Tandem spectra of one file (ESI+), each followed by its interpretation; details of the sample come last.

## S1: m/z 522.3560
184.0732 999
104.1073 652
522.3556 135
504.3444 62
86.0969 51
Lipid: LPC 18:1 (C26H52NO7P, [M+H]+). Observed at 1206 s.
Fragment ions: m/z 86.0969 C5H12N+; m/z 104.1073 C5H14NO+; m/z 184.0732 C5H15NO4P+; m/z 504.3444 C26H51NO6P+; m/z 522.3556 C26H53NO7P+ (precursor)

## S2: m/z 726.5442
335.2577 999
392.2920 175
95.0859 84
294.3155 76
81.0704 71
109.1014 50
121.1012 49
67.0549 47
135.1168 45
Ion formula C41H77NO7P+; adduct and structure open. Likely class: Glycerophospholipids. (p = 0.98). Observed at 1206 s.
Fragment ions: m/z 67.0549 C5H7+; m/z 81.0704 C6H9+; m/z 95.0859 C7H11+; m/z 109.1014 C8H13+; m/z 121.1012 C9H13+; m/z 135.1168 C10H15+; m/z 294.3155 C20H40N+; m/z 335.2577 C21H35O3+; m/z 392.2920 C20H43NO4P+

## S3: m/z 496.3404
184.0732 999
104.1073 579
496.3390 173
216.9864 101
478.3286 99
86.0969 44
lysophosphatidylcholine; LPC 16:0; C24H50NO7P; [M+H]+. Observed at 1206 s.
Fragment ions: m/z 86.0969 C5H12N+; m/z 104.1073 C5H14NO+; m/z 184.0732 C5H15NO4P+; m/z 478.3286 C24H49NO6P+; m/z 496.3390 C24H51NO7P+ (precursor)

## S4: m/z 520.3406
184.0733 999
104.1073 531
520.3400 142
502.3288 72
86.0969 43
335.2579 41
LPC 18:2, C26H50NO7P, [M+H]+; lysophosphatidylcholine by its class-specific fragments. Observed at 1207 s.
Fragment ions: m/z 86.0969 C5H12N+; m/z 104.1073 C5H14NO+; m/z 184.0733 C5H15NO4P+; m/z 335.2579 C21H35O3+; m/z 502.3288 C26H49NO6P+; m/z 520.3400 C26H51NO7P+ (precursor)

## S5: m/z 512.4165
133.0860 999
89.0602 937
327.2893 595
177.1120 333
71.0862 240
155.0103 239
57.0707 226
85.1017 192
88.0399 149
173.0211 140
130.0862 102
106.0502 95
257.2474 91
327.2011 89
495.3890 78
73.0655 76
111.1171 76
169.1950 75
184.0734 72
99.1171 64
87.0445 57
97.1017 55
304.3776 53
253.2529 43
Ion formula C26H58NO8+; adduct and structure open. (p = 0.99). Observed at 1208 s.
Fragment ions: m/z 57.0707 C4H9+; m/z 71.0862 C5H11+; m/z 73.0655 C4H9O+; m/z 85.1017 C6H13+; m/z 87.0445 C4H7O2+; m/z 89.0602 C4H9O2+; m/z 97.1017 C7H13+; m/z 99.1171 C7H15+; m/z 111.1171 C8H15+; m/z 133.0860 C6H13O3+; m/z 169.1950 C12H25+; m/z 177.1120 C8H17O4+; m/z 253.2529 C17H33O+; m/z 257.2474 C16H33O2+; m/z 327.2011 C14H31O8+; m/z 495.3890 C26H55O8+

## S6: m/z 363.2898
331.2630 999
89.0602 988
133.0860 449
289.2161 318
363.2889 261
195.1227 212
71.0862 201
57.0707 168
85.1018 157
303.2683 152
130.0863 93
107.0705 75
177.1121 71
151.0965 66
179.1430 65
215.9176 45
Ion formula C23H39O3+; adduct and structure open. (p = 0.94). Observed at 1208 s.
Fragment ions: m/z 57.0707 C4H9+; m/z 71.0862 C5H11+; m/z 85.1018 C6H13+; m/z 107.0705 C4H11O3+; m/z 179.1430 C12H19O+; m/z 289.2161 C19H29O2+; m/z 303.2683 C21H35O+; m/z 331.2630 C22H35O2+; m/z 363.2889 C23H39O3+ (precursor)

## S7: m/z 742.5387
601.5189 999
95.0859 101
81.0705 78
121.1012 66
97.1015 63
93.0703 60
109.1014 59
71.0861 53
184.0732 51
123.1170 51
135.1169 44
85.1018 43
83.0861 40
Ion formula C41H77NO8P+; adduct and structure open. (p = 1.00). Observed at 1209 s.
Fragment ions: m/z 71.0861 C5H11+; m/z 81.0705 C6H9+; m/z 83.0861 C6H11+; m/z 85.1018 C6H13+; m/z 93.0703 C7H9+; m/z 95.0859 C7H11+; m/z 97.1015 C7H13+; m/z 109.1014 C8H13+; m/z 121.1012 C9H13+; m/z 123.1170 C9H15+; m/z 135.1169 C10H15+; m/z 184.0732 C5H15NO4P+; m/z 601.5189 C39H69O4+

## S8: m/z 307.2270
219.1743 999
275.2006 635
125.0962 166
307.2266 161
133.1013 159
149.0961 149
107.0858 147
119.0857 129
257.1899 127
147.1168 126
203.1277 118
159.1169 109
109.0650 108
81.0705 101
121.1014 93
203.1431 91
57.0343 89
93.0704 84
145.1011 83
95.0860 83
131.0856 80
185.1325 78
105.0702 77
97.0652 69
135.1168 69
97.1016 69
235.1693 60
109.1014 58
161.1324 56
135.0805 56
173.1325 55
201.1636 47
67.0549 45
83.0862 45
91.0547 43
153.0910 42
Ion formula C19H31O3+; adduct and structure open. (p = 1.00). Observed at 1209 s.
Fragment ions: m/z 57.0343 C3H5O+; m/z 67.0549 C5H7+; m/z 81.0705 C6H9+; m/z 83.0862 C6H11+; m/z 91.0547 C7H7+; m/z 93.0704 C7H9+; m/z 95.0860 C7H11+; m/z 97.0652 C6H9O+; m/z 97.1016 C7H13+; m/z 105.0702 C8H9+; m/z 107.0858 C8H11+; m/z 109.0650 C7H9O+; m/z 109.1014 C8H13+; m/z 119.0857 C9H11+; m/z 121.1014 C9H13+; m/z 125.0962 C8H13O+; m/z 131.0856 C10H11+; m/z 133.1013 C10H13+; m/z 135.0805 C9H11O+; m/z 135.1168 C10H15+; m/z 145.1011 C11H13+; m/z 147.1168 C11H15+; m/z 149.0961 C10H13O+; m/z 153.0910 C9H13O2+; m/z 159.1169 C12H15+; m/z 161.1324 C12H17+; m/z 173.1325 C13H17+; m/z 201.1636 C15H21+; m/z 203.1431 C14H19O+; m/z 219.1743 C15H23O+; m/z 235.1693 C15H23O2+; m/z 257.1899 C18H25O+; m/z 275.2006 C18H27O2+; m/z 307.2266 C19H31O3+ (precursor)

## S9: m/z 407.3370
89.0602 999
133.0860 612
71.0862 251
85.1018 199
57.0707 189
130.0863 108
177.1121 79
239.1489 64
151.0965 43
C22H46O6, seen as [M+H]+. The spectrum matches Laureth-5, CCCCCCCCCCCCOCCOCCOCCOCCOCCO (MSI level 2). The spectrum does not place double bonds or branches. Observed at 1210 s.
Fragment ions: m/z 57.0707 C4H9+; m/z 71.0862 C5H11+; m/z 85.1018 C6H13+; m/z 151.0965 C6H15O4+; m/z 239.1489 C10H23O6+

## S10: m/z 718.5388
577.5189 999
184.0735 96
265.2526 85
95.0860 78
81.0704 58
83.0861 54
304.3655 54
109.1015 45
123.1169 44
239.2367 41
Ion formula C39H77NO8P+; adduct and structure open. (p = 0.99). Observed at 1211 s.
Fragment ions: m/z 81.0704 C6H9+; m/z 83.0861 C6H11+; m/z 95.0860 C7H11+; m/z 109.1015 C8H13+; m/z 123.1169 C9H15+; m/z 184.0735 C5H15NO4P+; m/z 239.2367 C16H31O+; m/z 265.2526 C18H33O+; m/z 577.5189 C37H69O4+

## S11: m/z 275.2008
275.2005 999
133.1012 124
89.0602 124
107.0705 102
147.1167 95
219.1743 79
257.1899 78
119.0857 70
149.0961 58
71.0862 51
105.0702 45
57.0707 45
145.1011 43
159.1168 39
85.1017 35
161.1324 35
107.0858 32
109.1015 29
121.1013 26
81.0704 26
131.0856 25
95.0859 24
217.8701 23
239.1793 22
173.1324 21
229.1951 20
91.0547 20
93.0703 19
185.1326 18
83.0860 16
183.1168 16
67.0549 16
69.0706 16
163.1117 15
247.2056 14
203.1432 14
Ion formula C18H27O2+; adduct and structure open. (p = 1.00). Observed at 1211 s.
Fragment ions: m/z 57.0707 C4H9+; m/z 67.0549 C5H7+; m/z 69.0706 C5H9+; m/z 71.0862 C5H11+; m/z 81.0704 C6H9+; m/z 83.0860 C6H11+; m/z 85.1017 C6H13+; m/z 91.0547 C7H7+; m/z 93.0703 C7H9+; m/z 95.0859 C7H11+; m/z 105.0702 C8H9+; m/z 107.0858 C8H11+; m/z 109.1015 C8H13+; m/z 119.0857 C9H11+; m/z 121.1013 C9H13+; m/z 131.0856 C10H11+; m/z 133.1012 C10H13+; m/z 145.1011 C11H13+; m/z 147.1167 C11H15+; m/z 149.0961 C10H13O+; m/z 159.1168 C12H15+; m/z 161.1324 C12H17+; m/z 163.1117 C11H15O+; m/z 173.1324 C13H17+; m/z 185.1326 C14H17+; m/z 203.1432 C14H19O+; m/z 219.1743 C15H23O+; m/z 229.1951 C17H25+; m/z 239.1793 C18H23+; m/z 247.2056 C17H27O+; m/z 257.1899 C18H25O+; m/z 275.2005 C18H27O2+ (precursor)

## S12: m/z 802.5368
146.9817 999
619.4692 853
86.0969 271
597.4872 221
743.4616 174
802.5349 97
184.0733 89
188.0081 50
Ion C44H78NNaO8P+, likely [M+Na]+ of C44H78NO8P; structure open. (p = 0.96). Observed at 1212 s.
Fragment ions: m/z 86.0969 C5H12N+; m/z 146.9817 C2H5NaO4P+; m/z 188.0081 C4H8NNaO4P+; m/z 743.4616 C41H69NaO8P+; m/z 802.5349 C44H78NNaO8P+ (precursor)

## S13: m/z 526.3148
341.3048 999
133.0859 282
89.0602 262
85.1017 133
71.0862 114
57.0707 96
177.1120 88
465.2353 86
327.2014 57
Ion formula C24H49NO9P+; adduct and structure open. Likely class: Glycerophospholipids. (p = 0.98). Observed at 1213 s.
Fragment ions: m/z 57.0707 C4H9+; m/z 71.0862 C5H11+; m/z 85.1017 C6H13+; m/z 89.0602 C4H9O2+; m/z 133.0859 C6H13O3+; m/z 177.1120 C8H17O4+; m/z 341.3048 C21H41O3+

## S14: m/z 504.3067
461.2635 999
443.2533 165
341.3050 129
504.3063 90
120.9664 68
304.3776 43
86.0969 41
Lipid LPE 18:0 (C23H48NO7P, [M+Na]+), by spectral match. Observed at 1213 s.
Fragment ions: m/z 341.3050 C21H41O3+; m/z 443.2533 C21H41NaO6P+; m/z 461.2635 C21H43NaO7P+; m/z 504.3063 C23H48NNaO7P+ (precursor)

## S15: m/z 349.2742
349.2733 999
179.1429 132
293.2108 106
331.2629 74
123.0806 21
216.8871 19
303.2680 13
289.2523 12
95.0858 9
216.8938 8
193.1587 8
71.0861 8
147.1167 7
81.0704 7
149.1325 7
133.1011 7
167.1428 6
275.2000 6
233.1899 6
Ion formula C22H37O3+; adduct and structure open. (p = 0.99). Observed at 1214 s.
Fragment ions: m/z 71.0861 C5H11+; m/z 81.0704 C6H9+; m/z 95.0858 C7H11+; m/z 123.0806 C8H11O+; m/z 133.1011 C10H13+; m/z 147.1167 C11H15+; m/z 149.1325 C11H17+; m/z 167.1428 C11H19O+; m/z 179.1429 C12H19O+; m/z 193.1587 C13H21O+; m/z 233.1899 C16H25O+; m/z 275.2000 C18H27O2+; m/z 289.2523 C20H33O+; m/z 293.2108 C18H29O3+; m/z 303.2680 C21H35O+; m/z 331.2629 C22H35O2+; m/z 349.2733 C22H37O3+ (precursor)

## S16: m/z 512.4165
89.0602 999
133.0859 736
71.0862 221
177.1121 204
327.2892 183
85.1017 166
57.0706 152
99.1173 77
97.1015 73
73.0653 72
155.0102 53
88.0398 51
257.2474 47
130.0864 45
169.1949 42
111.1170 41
Ion formula C26H58NO8+; adduct and structure open. Likely class: Organooxygen compounds. (p = 0.99). Observed at 1215 s.
Fragment ions: m/z 57.0706 C4H9+; m/z 71.0862 C5H11+; m/z 73.0653 C4H9O+; m/z 85.1017 C6H13+; m/z 89.0602 C4H9O2+; m/z 97.1015 C7H13+; m/z 99.1173 C7H15+; m/z 111.1170 C8H15+; m/z 133.0859 C6H13O3+; m/z 169.1949 C12H25+; m/z 177.1121 C8H17O4+; m/z 257.2474 C16H33O2+

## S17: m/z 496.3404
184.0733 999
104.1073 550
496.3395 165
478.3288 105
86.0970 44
lysophosphatidylcholine; LPC 16:0; C24H50NO7P; [M+H]+. Observed at 1216 s.
Fragment ions: m/z 86.0970 C5H12N+; m/z 104.1073 C5H14NO+; m/z 184.0733 C5H15NO4P+; m/z 478.3288 C24H49NO6P+; m/z 496.3395 C24H51NO7P+ (precursor)

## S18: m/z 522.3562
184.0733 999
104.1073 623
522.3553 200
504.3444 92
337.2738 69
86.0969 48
Lipid: LPC 18:1 (C26H52NO7P, [M+H]+). Observed at 1216 s.
Fragment ions: m/z 86.0969 C5H12N+; m/z 104.1073 C5H14NO+; m/z 184.0733 C5H15NO4P+; m/z 337.2738 C21H37O3+; m/z 504.3444 C26H51NO6P+; m/z 522.3553 C26H53NO7P+ (precursor)

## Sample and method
Sample origin: Euploea core
Acquired on: Q Exactive
Study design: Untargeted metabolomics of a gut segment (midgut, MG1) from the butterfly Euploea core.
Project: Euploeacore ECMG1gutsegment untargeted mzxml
Tags: euploea core
Repository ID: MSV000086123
